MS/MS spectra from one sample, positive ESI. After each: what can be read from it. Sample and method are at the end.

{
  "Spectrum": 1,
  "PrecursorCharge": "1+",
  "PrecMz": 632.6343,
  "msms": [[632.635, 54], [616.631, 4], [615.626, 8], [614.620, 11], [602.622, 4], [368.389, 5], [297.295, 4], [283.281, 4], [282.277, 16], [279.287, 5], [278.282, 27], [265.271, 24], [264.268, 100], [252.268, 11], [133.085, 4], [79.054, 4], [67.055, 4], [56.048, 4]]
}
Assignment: Cer 18:1;O2/24:0, C42H83NO3, [M+H-H2O]+; ceramide by its class-specific fragments. Eluted at 869 s.
Peak formulas, by exact mass: m/z 79.054 C6H7+ | m/z 252.268 C17H34N+ | m/z 264.268 C18H34N+ | m/z 282.277 C18H36NO+ | m/z 368.389 C24H50NO+ | m/z 614.620 C42H80NO+ (H2O lost) | m/z 632.635 precursor

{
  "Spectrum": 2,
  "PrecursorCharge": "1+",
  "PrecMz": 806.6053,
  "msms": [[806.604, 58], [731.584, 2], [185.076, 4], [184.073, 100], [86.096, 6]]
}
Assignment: The ion is C47H85NO7P+. Eluted at 870 s.
Peak formulas, by exact mass: m/z 86.096 C5H12N+ | m/z 184.073 C5H15NO4P+ | m/z 806.604 precursor

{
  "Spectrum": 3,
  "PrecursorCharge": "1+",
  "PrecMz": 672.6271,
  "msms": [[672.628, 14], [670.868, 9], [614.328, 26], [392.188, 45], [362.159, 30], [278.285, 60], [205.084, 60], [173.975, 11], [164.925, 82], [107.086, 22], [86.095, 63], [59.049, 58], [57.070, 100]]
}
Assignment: [M+Na]+ of Cer 42:1;O2, C42H83NO3. Another ion of the same compound would help confirm this. Eluted at 856 s.
Peak formulas, by exact mass: m/z 57.070 C4H9+ | m/z 59.049 C3H7O+ | m/z 107.086 C8H11+ | m/z 278.285 C19H36N+ | m/z 672.628 precursor

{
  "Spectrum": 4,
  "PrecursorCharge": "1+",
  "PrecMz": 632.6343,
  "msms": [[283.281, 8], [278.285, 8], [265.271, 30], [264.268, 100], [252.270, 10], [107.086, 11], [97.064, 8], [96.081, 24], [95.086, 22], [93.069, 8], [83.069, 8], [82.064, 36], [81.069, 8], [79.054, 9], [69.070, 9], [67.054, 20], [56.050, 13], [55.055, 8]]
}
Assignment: [M+H-H2O]+ of Cer 18:1;O2/24:0, C42H83NO3 (rule-based lipid annotation). Eluted at 868 s.
Peak formulas, by exact mass: m/z 55.055 C4H7+ | m/z 56.050 C3H6N+ | m/z 67.054 C5H7+ | m/z 69.070 C5H9+ | m/z 79.054 C6H7+ | m/z 81.069 C6H9+ | m/z 82.064 C5H8N+ | m/z 93.069 C7H9+ | m/z 95.086 C7H11+ | m/z 96.081 C6H10N+ | m/z 97.064 C6H9O+ | m/z 107.086 C8H11+ | m/z 264.268 C18H34N+ | m/z 278.285 C19H36N+

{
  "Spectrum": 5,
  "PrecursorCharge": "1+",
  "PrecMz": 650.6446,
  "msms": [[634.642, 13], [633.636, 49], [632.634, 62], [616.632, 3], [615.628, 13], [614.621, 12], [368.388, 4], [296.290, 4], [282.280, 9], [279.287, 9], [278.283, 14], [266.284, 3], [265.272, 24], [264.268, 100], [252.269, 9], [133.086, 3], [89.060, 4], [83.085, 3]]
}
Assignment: Fragments are those of a ceramide. Mass fits Cer 18:1;O2/24:0, C42H83NO3, as [M+H]+. Eluted at 846 s.
Peak formulas, by exact mass: m/z 252.269 C17H34N+ | m/z 264.268 C18H34N+ | m/z 278.283 C19H36N+ | m/z 282.280 C18H36NO+ | m/z 614.621 C42H80NO+ (2 H2O lost) | m/z 632.634 C42H82NO2+ (H2O lost)

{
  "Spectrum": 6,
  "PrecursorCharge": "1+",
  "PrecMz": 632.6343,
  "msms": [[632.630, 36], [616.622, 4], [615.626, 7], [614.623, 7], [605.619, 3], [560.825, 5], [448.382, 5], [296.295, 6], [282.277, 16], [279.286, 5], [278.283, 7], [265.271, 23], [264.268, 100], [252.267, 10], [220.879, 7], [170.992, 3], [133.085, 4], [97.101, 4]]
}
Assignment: Cer 18:1;O2/24:0, C42H83NO3, [M+H-H2O]+; ceramide by its class-specific fragments. Eluted at 874 s.
Peak formulas, by exact mass: m/z 264.268 C18H34N+ | m/z 278.283 C19H36N+ | m/z 296.295 C19H38NO+ | m/z 614.623 C42H80NO+ (H2O lost) | m/z 632.630 precursor

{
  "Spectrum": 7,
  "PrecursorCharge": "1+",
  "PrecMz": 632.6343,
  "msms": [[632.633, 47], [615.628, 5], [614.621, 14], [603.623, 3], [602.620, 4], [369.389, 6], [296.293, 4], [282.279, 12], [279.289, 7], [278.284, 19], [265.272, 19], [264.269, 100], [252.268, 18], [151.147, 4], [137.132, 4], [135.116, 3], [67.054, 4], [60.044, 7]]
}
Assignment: ceramide; Cer 18:1;O2/24:0; C42H83NO3; [M+H-H2O]+. Double-bond positions are not determined. Eluted at 868 s.
Peak formulas, by exact mass: m/z 60.044 C2H6NO+ | m/z 252.268 C17H34N+ | m/z 264.269 C18H34N+ | m/z 278.284 C19H36N+ | m/z 282.279 C18H36NO+ | m/z 614.621 C42H80NO+ (H2O lost) | m/z 632.633 precursor

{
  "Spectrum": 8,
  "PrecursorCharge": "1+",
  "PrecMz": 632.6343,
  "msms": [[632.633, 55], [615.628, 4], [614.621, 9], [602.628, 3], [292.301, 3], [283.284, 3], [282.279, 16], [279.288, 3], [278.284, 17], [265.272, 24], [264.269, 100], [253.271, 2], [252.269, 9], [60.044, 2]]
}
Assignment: The ion is C42H82NO2+. Class: Sphingolipids. Eluted at 853 s.
Peak formulas, by exact mass: m/z 252.269 C17H34N+ | m/z 264.269 C18H34N+ | m/z 278.284 C19H36N+ | m/z 282.279 C18H36NO+ | m/z 614.621 C42H80NO+ (H2O lost) | m/z 632.633 precursor

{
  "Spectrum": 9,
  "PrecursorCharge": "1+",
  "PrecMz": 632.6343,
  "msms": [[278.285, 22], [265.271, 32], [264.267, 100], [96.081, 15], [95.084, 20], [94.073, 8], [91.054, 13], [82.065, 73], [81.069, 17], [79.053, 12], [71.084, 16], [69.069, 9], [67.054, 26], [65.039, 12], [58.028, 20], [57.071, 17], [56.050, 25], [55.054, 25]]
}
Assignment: [M+H-H2O]+ of Cer 18:1;O2/24:0, C42H83NO3 (rule-based lipid annotation). Eluted at 874 s.
Peak formulas, by exact mass: m/z 55.054 C4H7+ | m/z 56.050 C3H6N+ | m/z 57.071 C4H9+ | m/z 58.028 C2H4NO+ | m/z 65.039 C5H5+ | m/z 67.054 C5H7+ | m/z 69.069 C5H9+ | m/z 79.053 C6H7+ | m/z 82.065 C5H8N+ | m/z 91.054 C7H7+ | m/z 96.081 C6H10N+ | m/z 264.267 C18H34N+ | m/z 278.285 C19H36N+

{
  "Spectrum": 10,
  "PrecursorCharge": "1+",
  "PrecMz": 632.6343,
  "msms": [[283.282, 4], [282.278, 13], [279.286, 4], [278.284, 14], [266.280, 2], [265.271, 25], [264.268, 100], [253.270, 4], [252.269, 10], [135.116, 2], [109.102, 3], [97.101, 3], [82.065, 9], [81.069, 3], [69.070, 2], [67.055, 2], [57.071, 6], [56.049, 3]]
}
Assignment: ceramide; Cer 18:1;O2/24:0; C42H83NO3; [M+H-H2O]+. Double-bond positions are not determined. Eluted at 860 s.
Peak formulas, by exact mass: m/z 57.071 C4H9+ | m/z 82.065 C5H8N+ | m/z 252.269 C17H34N+ | m/z 264.268 C18H34N+ | m/z 278.284 C19H36N+ | m/z 282.278 C18H36NO+

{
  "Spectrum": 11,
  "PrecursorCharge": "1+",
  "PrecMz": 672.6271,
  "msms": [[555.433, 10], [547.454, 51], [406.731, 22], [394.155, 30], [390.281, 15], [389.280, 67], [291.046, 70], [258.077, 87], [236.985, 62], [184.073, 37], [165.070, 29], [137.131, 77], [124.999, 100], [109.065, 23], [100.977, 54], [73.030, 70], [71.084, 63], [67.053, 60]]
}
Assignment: No confident match or formula. Eluted at 872 s.

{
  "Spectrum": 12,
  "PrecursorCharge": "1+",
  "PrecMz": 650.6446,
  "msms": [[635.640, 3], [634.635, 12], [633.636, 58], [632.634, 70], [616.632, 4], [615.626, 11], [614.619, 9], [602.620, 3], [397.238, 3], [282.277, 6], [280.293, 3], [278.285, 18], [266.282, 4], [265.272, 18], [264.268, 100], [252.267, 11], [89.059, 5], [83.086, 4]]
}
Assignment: [M+H]+ of Cer 18:1;O2/24:0, C42H83NO3 (rule-based lipid annotation). Eluted at 851 s.
Peak formulas, by exact mass: m/z 83.086 C6H11+ | m/z 252.267 C17H34N+ | m/z 264.268 C18H34N+ | m/z 278.285 C19H36N+ | m/z 632.634 C42H82NO2+ (H2O lost)

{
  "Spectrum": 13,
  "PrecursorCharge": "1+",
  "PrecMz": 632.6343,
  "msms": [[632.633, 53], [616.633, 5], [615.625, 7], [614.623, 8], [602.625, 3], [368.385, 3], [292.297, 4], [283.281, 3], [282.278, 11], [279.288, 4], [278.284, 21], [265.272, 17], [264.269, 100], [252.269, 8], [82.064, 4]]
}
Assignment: Fragments are those of a ceramide. Mass fits Cer 18:1;O2/24:0, C42H83NO3, as [M+H-H2O]+. Eluted at 862 s.
Peak formulas, by exact mass: m/z 252.269 C17H34N+ | m/z 264.269 C18H34N+ | m/z 278.284 C19H36N+ | m/z 282.278 C18H36NO+ | m/z 614.623 C42H80NO+ (H2O lost) | m/z 632.633 precursor

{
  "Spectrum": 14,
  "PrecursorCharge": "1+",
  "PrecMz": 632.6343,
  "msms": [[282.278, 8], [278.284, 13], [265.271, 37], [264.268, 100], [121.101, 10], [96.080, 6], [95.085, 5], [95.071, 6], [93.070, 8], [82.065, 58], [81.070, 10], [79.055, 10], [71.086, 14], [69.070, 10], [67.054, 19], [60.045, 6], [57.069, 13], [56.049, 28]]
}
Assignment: ceramide; Cer 18:1;O2/24:0; C42H83NO3; [M+H-H2O]+. Eluted at 864 s.
Peak formulas, by exact mass: m/z 56.049 C3H6N+ | m/z 57.069 C4H9+ | m/z 60.045 C2H6NO+ | m/z 67.054 C5H7+ | m/z 69.070 C5H9+ | m/z 71.086 C5H11+ | m/z 79.055 C6H7+ | m/z 81.070 C6H9+ | m/z 82.065 C5H8N+ | m/z 93.070 C7H9+ | m/z 95.085 C7H11+ | m/z 121.101 C9H13+ | m/z 264.268 C18H34N+ | m/z 278.284 C19H36N+ | m/z 282.278 C18H36NO+

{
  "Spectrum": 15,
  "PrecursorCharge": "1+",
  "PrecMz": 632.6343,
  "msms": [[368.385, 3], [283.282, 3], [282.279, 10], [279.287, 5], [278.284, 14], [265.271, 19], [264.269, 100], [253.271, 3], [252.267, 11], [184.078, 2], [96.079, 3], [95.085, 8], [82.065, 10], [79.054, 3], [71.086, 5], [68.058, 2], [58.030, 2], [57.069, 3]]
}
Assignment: Head-group and chain ions give ceramide: Cer 18:1;O2/24:0, C42H83NO3, [M+H-H2O]+. Eluted at 869 s.
Peak formulas, by exact mass: m/z 71.086 C5H11+ | m/z 82.065 C5H8N+ | m/z 95.085 C7H11+ | m/z 252.267 C17H34N+ | m/z 264.269 C18H34N+ | m/z 278.284 C19H36N+ | m/z 282.279 C18H36NO+

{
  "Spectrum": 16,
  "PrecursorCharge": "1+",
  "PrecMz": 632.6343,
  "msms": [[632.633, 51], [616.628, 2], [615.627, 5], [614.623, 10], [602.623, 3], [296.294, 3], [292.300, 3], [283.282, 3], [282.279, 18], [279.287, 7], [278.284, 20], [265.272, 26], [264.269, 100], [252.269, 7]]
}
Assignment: The ion is C42H82NO2+. Class: Sphingolipids. Eluted at 849 s.
Peak formulas, by exact mass: m/z 252.269 C17H34N+ | m/z 264.269 C18H34N+ | m/z 278.284 C19H36N+ | m/z 282.279 C18H36NO+ | m/z 614.623 C42H80NO+ (H2O lost) | m/z 632.633 precursor

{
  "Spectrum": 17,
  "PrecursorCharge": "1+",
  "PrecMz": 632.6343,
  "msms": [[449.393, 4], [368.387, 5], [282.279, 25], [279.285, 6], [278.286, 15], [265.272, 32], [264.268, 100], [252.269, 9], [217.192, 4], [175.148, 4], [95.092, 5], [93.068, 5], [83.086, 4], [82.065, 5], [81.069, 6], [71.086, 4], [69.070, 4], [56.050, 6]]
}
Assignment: Cer 18:1;O2/24:0, C42H83NO3, [M+H-H2O]+; ceramide by its class-specific fragments. Eluted at 874 s.
Peak formulas, by exact mass: m/z 56.050 C3H6N+ | m/z 69.070 C5H9+ | m/z 71.086 C5H11+ | m/z 81.069 C6H9+ | m/z 82.065 C5H8N+ | m/z 83.086 C6H11+ | m/z 175.148 C13H19+ | m/z 252.269 C17H34N+ | m/z 264.268 C18H34N+ | m/z 282.279 C18H36NO+ | m/z 368.387 C24H50NO+

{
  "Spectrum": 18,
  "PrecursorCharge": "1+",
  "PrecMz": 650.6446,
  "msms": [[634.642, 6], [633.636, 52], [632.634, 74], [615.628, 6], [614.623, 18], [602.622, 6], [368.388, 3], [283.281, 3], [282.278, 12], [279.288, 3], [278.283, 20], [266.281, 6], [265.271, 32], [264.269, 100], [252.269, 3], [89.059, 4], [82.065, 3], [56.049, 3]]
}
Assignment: Lipid: Cer 18:1;O2/24:0 (C42H83NO3, [M+H]+). Eluted at 847 s.
Peak formulas, by exact mass: m/z 264.269 C18H34N+ | m/z 278.283 C19H36N+ | m/z 282.278 C18H36NO+ | m/z 602.622 C41H80NO+ (CH4O2 lost) | m/z 614.623 C42H80NO+ (2 H2O lost) | m/z 632.634 C42H82NO2+ (H2O lost)

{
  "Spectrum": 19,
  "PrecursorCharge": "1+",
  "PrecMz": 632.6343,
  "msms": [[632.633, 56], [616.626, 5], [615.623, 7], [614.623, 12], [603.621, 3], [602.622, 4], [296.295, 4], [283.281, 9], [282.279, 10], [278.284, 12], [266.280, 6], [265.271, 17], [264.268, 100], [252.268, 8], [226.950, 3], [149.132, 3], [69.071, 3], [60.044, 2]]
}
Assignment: Cer 18:1;O2/24:0, C42H83NO3, [M+H-H2O]+; ceramide by its class-specific fragments. Eluted at 864 s.
Peak formulas, by exact mass: m/z 252.268 C17H34N+ | m/z 264.268 C18H34N+ | m/z 278.284 C19H36N+ | m/z 282.279 C18H36NO+ | m/z 296.295 C19H38NO+ | m/z 602.622 C41H80NO+ (CH2O lost) | m/z 614.623 C42H80NO+ (H2O lost) | m/z 632.633 precursor

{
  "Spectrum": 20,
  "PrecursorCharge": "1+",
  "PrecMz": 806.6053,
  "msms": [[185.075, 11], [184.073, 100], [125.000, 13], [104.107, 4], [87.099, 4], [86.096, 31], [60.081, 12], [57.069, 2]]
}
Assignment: The ion is C47H85NO7P+. Eluted at 875 s.
Peak formulas, by exact mass: m/z 60.081 C3H10N+ | m/z 86.096 C5H12N+ | m/z 125.000 C2H6O4P+ | m/z 184.073 C5H15NO4P+

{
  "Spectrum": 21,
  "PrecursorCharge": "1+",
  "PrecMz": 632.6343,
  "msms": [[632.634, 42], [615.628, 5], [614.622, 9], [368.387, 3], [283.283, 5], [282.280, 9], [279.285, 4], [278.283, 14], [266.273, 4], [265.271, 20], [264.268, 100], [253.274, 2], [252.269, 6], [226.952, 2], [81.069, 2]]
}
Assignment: The ion is C42H82NO2+. Eluted at 855 s.
Peak formulas, by exact mass: m/z 252.269 C17H34N+ | m/z 264.268 C18H34N+ | m/z 278.283 C19H36N+ | m/z 282.280 C18H36NO+ | m/z 614.622 C42H80NO+ (H2O lost) | m/z 632.634 precursor

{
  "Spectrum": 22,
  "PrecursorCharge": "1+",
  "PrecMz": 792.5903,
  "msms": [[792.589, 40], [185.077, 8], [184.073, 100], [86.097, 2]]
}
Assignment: Lipid: PC O-38:6 (C46H82NO7P, [M+H]+). Only the total of carbons and double bonds is known. Eluted at 872 s.
Peak formulas, by exact mass: m/z 184.073 C5H15NO4P+ | m/z 792.589 precursor

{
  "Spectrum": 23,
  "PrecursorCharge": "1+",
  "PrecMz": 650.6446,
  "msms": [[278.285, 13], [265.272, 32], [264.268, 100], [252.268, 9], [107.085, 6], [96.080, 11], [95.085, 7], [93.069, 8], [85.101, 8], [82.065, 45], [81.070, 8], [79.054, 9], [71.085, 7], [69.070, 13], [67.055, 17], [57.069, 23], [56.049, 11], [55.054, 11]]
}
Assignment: [M+H]+ of Cer 18:1;O2/24:0, C42H83NO3 (rule-based lipid annotation). Eluted at 846 s.
Peak formulas, by exact mass: m/z 55.054 C4H7+ | m/z 56.049 C3H6N+ | m/z 57.069 C4H9+ | m/z 67.055 C5H7+ | m/z 69.070 C5H9+ | m/z 71.085 C5H11+ | m/z 79.054 C6H7+ | m/z 81.070 C6H9+ | m/z 82.065 C5H8N+ | m/z 85.101 C6H13+ | m/z 93.069 C7H9+ | m/z 95.085 C7H11+ | m/z 96.080 C6H10N+ | m/z 107.085 C8H11+ | m/z 252.268 C17H34N+ | m/z 264.268 C18H34N+ | m/z 278.285 C19H36N+

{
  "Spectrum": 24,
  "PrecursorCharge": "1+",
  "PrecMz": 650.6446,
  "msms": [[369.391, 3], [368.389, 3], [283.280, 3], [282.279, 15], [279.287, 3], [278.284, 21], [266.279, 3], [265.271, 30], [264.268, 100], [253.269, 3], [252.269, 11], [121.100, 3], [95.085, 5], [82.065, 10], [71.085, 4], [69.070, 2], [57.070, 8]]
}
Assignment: Level 3: Cer 18:1;O2/24:0 | C42H83NO3 | [M+H]+. Eluted at 847 s.
Peak formulas, by exact mass: m/z 57.070 C4H9+ | m/z 82.065 C5H8N+ | m/z 95.085 C7H11+ | m/z 252.269 C17H34N+ | m/z 264.268 C18H34N+ | m/z 278.284 C19H36N+ | m/z 282.279 C18H36NO+

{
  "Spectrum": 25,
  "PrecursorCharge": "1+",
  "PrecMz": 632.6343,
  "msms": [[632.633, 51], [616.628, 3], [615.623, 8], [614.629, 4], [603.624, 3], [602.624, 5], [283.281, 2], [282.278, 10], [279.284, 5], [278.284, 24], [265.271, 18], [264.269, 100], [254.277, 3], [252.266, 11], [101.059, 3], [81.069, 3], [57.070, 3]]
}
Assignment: Lipid: Cer 18:1;O2/24:0 (C42H83NO3, [M+H-H2O]+). Eluted at 865 s.
Peak formulas, by exact mass: m/z 264.269 C18H34N+ | m/z 278.284 C19H36N+ | m/z 282.278 C18H36NO+ | m/z 602.624 C41H80NO+ (CH2O lost) | m/z 632.633 precursor

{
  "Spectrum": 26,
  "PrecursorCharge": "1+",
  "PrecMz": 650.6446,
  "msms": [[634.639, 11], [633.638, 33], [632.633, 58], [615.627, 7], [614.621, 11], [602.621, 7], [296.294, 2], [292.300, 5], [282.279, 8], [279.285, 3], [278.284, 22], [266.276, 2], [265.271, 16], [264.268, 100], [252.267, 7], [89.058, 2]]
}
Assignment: Fragments are those of a ceramide. Mass fits Cer 18:1;O2/24:0, C42H83NO3, as [M+H]+. Double-bond positions are not determined. Eluted at 844 s.
Peak formulas, by exact mass: m/z 252.267 C17H34N+ | m/z 264.268 C18H34N+ | m/z 278.284 C19H36N+ | m/z 282.279 C18H36NO+ | m/z 292.300 C20H38N+ | m/z 602.621 C41H80NO+ (CH4O2 lost) | m/z 614.621 C42H80NO+ (2 H2O lost) | m/z 632.633 C42H82NO2+ (H2O lost)

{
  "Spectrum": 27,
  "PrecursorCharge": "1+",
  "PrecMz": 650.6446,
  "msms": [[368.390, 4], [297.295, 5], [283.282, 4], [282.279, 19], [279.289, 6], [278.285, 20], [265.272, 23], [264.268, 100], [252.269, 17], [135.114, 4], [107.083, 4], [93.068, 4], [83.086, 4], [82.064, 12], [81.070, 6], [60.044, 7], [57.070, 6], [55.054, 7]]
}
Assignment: Level 3: Cer 18:1;O2/24:0 | C42H83NO3 | [M+H]+. Eluted at 854 s.
Peak formulas, by exact mass: m/z 55.054 C4H7+ | m/z 57.070 C4H9+ | m/z 60.044 C2H6NO+ | m/z 81.070 C6H9+ | m/z 82.064 C5H8N+ | m/z 252.269 C17H34N+ | m/z 264.268 C18H34N+ | m/z 278.285 C19H36N+ | m/z 282.279 C18H36NO+ | m/z 368.390 C24H50NO+

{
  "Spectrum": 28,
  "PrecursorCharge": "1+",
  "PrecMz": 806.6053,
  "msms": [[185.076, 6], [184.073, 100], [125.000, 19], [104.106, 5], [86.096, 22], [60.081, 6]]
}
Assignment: The ion is C47H85NO7P+. Eluted at 874 s.
Peak formulas, by exact mass: m/z 60.081 C3H10N+ | m/z 86.096 C5H12N+ | m/z 104.106 C5H14NO+ | m/z 125.000 C2H6O4P+ | m/z 184.073 C5H15NO4P+

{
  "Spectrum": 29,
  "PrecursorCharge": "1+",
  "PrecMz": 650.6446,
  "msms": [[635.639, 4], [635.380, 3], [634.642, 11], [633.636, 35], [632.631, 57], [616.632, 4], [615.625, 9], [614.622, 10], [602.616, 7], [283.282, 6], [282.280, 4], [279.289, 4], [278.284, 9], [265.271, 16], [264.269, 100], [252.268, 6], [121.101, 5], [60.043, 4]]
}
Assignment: Head-group and chain ions give ceramide: Cer 18:1;O2/24:0, C42H83NO3, [M+H]+. Double-bond positions are not determined. Eluted at 854 s.
Peak formulas, by exact mass: m/z 121.101 C9H13+ | m/z 252.268 C17H34N+ | m/z 264.269 C18H34N+ | m/z 278.284 C19H36N+ | m/z 282.280 C18H36NO+ | m/z 614.622 C42H80NO+ (2 H2O lost) | m/z 632.631 C42H82NO2+ (H2O lost)

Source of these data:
Sample origin: Tunicata
Acquired on: 6545 Q-TOF LC/MS
Preparation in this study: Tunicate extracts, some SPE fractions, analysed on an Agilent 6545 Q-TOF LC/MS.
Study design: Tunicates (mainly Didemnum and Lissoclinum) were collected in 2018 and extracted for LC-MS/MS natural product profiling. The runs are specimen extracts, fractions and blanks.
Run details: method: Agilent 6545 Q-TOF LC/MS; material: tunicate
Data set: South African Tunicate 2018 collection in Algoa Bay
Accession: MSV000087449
